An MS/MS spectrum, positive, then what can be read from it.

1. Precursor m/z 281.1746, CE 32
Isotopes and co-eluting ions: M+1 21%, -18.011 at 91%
peak_mz 55.054 y 15 label C4H7+
peak_mz 67.054 y 33 label C5H7+
peak_mz 69.070 y 28 label C5H9+
peak_mz 79.054 y 16 label C6H7+
peak_mz 81.033 y 23 label C5H5O+
peak_mz 81.070 y 36 label C6H9+
peak_mz 83.049 y 25 label C5H7O+
peak_mz 87.044 y 17 label C4H7O2+
peak_mz 91.054 y 17 label C7H7+
peak_mz 93.070 y 17 label C7H9+
peak_mz 95.049 y 32 label C6H7O+
peak_mz 95.085 y 19 label C7H11+
peak_mz 97.064 y 22 label C6H9O+
peak_mz 101.023 y 14 label C4H5O3+
peak_mz 105.070 y 22 label C8H9+
peak_mz 107.086 y 18 label C8H11+
peak_mz 109.101 y 16 label C8H13+
peak_mz 111.044 y 64 label C6H7O2+
peak_mz 113.060 y 31 label C6H9O2+
peak_mz 115.038 y 17 label C5H7O3+
peak_mz 123.117 y 25 label C9H15+
peak_mz 125.061 y 15
peak_mz 133.101 y 22 label C10H13+
peak_mz 147.081 y 24 label C10H11O+
peak_mz 147.117 y 28 label C11H15+
peak_mz 151.111 y 81 label C10H15O+
peak_mz 153.055 y 15 label C8H9O3+
peak_mz 165.128 y 41 label C11H17O+
peak_mz 199.147 y 16 label C15H19+ (loss of CH6O4)
peak_mz 217.158 y 31 label C15H21O+ (loss of CH2O2 + H2O)
peak_mz 221.153 y 22 label C14H21O2+ (loss of C2H4O2)
peak_mz 235.170 y 88 label C15H23O2+ (loss of CH2O2)
peak_mz 245.154 y 49 label C16H21O2+ (loss of 2 H2O)
peak_mz 248.972 y 16
peak_mz 263.164 y 100 label C16H23O3+ (loss of H2O)
peak_mz 281.174 y 76 label precursor
Identity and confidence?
Composition C16H25O4+; not identified further. (p = 1.00). RT 8.5 min.

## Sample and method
Acquired on: Thermo Q Exactive HF-X Orbitrap
Run type: pooled QC
Run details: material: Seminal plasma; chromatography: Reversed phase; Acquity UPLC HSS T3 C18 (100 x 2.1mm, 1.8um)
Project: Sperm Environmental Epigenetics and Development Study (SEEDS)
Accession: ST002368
